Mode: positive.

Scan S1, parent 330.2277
64.978[10%]
76.076[12%] "C3H10NO+"
116.107[100%] "C6H14NO+"
123.117[31%] "C9H15+"
128.124[6%]
142.123[8%] "C8H16NO+"
330.227[26%] "precursor"
Annotation?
Ion C17H32NO5+, likely [M+H]+ of C17H31NO5; structure open. Likely class: Fatty Acyls. It comes off at 2.5 min.
Candidates for C17H31NO5 [M+H]+, with the chance of each: COCCN1C(C)(C)CC(OC(=O)CCCC(=O)O)CC1(C)C (in silico) (0.09); COCCN1C(C)(C)CC(OC(=O)CCC(=O)OC)CC1(C)C (in silico) (0.06); not listed (0.85)

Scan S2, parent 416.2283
81.070[15%] "C6H9+"
84.081[12%] "C5H10N+"
99.044[7%] "C5H7O2+"
102.091[10%] "C5H12NO+"
115.039[7%] "C5H7O3+"
123.117[38%] "C9H15+"
145.050[6%] "C6H9O4+"
159.065[28%] "C7H11O4+"
176.092[6%] "C7H14NO4+"
202.107[15%] "C9H16NO4+"
216.102[6%] "C13H14NO2+"
216.123[100%] "C10H18NO4+"
242.140[7%]
416.228[42%] "precursor"
What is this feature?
Ion C20H34NO8+, likely [M+H]+ of C20H33NO8; structure open. It comes off at 2.6 min.

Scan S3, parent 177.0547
119.049[16%] "C8H7O+ (C2H2O2 lost)"
119.085[7%]
121.101[19%]
149.023[100%] "C8H5O3+ (C2H4 lost)"
159.117[15%]
What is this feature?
Composition C10H9O3+; not identified further. It comes off at 4.9 min.
Candidates, with the chance of each: Monoethyl phthalate, CCOC(=O)c1ccccc1C(=O)O as [M+H-H2O]+ (0.29); 4-oxo-2,3-dihydrochromene-6-carbaldehyde, O=Cc1ccc2c(c1)C(=O)CCO2 as [M+H]+ (0.04); 7-methylfuro[2,3-g][1,3]benzodioxole, Cc1cc2c3c(ccc2o1)OCO3 as [M+H]+ (0.03); not listed (0.64)

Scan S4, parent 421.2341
146.982[45%] "C2H5NaO4P+"
203.045[7%] "C6H13NaO4P+"
221.056[11%]
297.317[7%]
321.144[34%] "C12H27NaO6P+"
421.232[100%] "precursor"
Best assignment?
Ion C18H39NaO7P+, likely [M+Na]+ of C18H39O7P; structure open. Likely class: Organic phosphoric acids and derivatives. It comes off at 6.5 min.
Candidates for C18H39O7P [M+Na]+, with the chance of each: Tri(butoxyethyl)phosphate, CCCCOCCOP(=O)(OCCOCCCC)OCCOCCCC (0.17); not listed (0.83)

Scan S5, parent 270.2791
57.070[33%] "C4H9+"
71.086[25%] "C5H11+"
114.844[8%]
123.042[11%]
135.003[11%]
158.154[36%] "C9H20NO+"
187.087[8%]
270.280[100%] "precursor"
Which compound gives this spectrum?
Ion C17H36NO+, likely [M+H]+ of C17H35NO; structure open. It comes off at 7.7 min.
Candidates for C17H35NO [M+H]+, with the chance of each: N,N-bis(2-ethylhexyl)formamide, CCCCC(CC)CN(C=O)CC(CC)CCCC (0.24); N-octylnonanamide, CCCCCCCCNC(=O)CCCCCCCC (0.06); N,N-dioctylformamide, CCCCCCCCN(C=O)CCCCCCCC (0.04); not listed (0.66)

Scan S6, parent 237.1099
59.961[6%]
113.907[6%]
123.042[23%] "C5H8NaO2+"
142.016[6%]
172.990[8%]
179.068[45%] "C8H12NaO3+ (C3H6O lost)"
237.110[100%] "precursor"
Annotation?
Ion C11H18NaO4+, likely [M+Na]+ of C11H18O4; structure open. It comes off at 7.9 min.

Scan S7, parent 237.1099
89.866[4%]
123.041[19%] "C5H8NaO2+"
172.990[8%]
179.068[50%] "C8H12NaO3+ (C3H6O lost)"
237.110[100%] "precursor"
Which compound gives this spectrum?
Composition C11H18NaO4+; not identified further. It comes off at 8.4 min.

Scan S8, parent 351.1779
50.938[5%]
51.070[5%]
123.042[27%] "C5H8NaO2+"
150.897[7%]
179.068[12%] "C8H12NaO3+"
184.995[7%]
188.911[8%]
233.115[9%] "C12H18NaO3+"
235.095[19%]
237.110[19%] "C11H18NaO4+"
293.136[66%] "C14H22NaO5+ (C3H6O lost)"
297.090[8%]
351.178[100%] "precursor"
Which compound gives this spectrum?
Ion C17H28NaO6+, likely [M+Na]+ of C17H28O6; structure open. It comes off at 8.7 min.
Candidates for C17H28O6 [M+Na]+, with the chance of each: CC(=O)OC1C2OC(C)(C)OC2CCC12OC(C)(C)OC2(C)C (0.12); CC(C)C=CC1(O)C(C2COC(C)(C)O2)OC2OC(C)(C)OC21 (0.05); not listed (0.83)

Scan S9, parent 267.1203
72.888[4%]
87.984[6%]
88.959[5%]
100.076[6%]
123.042[9%] "C5H8NaO2+"
179.068[9%] "C8H12NaO3+ (C4H8O2 lost)"
179.104[8%] "C9H16NaO2+ (C3H4O3 lost)"
209.078[31%] "C9H14NaO4+ (C3H6O lost)"
267.120[100%] "precursor"
Best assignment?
Composition C12H20NaO5+; not identified further. It comes off at 8.9 min.

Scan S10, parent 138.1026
55.055[1%] "C4H7+ (C3H5N3 lost)"
56.050[2%] "C3H6N+ (C4H6N2 lost)"
57.045[1%] "C2H5N2+ (C5H7N lost)"
72.937[1%]
80.050[1%] "C5H6N+ (C2H6N2 lost)"
83.060[1%] "C4H7N2+ (C3H5N lost)"
94.065[1%] "C6H8N+ (CH4N2 lost)"
96.081[2%] "C6H10N+ (CH2N2 lost)"
97.076[6%] "C5H9N2+ (C2H3N lost)"
98.060[2%]
98.096[1%] "C6H12N+ (CN2 lost)"
110.072[1%] "C5H8N3+ (C2H4 lost)"
110.096[1%]
111.092[1%] "C6H11N2+ (HCN lost)"
113.963[1%]
120.081[1%]
121.076[4%] "C7H9N2+ (NH3 lost)"
121.089[1%]
122.072[1%] "C6H8N3+ (CH4 lost)"
132.959[1%]
138.102[100%] "precursor"
Identity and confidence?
Composition C7H12N3+; not identified further. It comes off at 11.8 min.

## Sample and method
Mass spectrometer: Q Exactive
Study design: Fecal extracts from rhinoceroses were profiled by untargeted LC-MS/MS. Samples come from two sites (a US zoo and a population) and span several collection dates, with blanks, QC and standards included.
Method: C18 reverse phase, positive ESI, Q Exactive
Run type: blank
Study: SD Zoo - Rhino fecal samples 2019
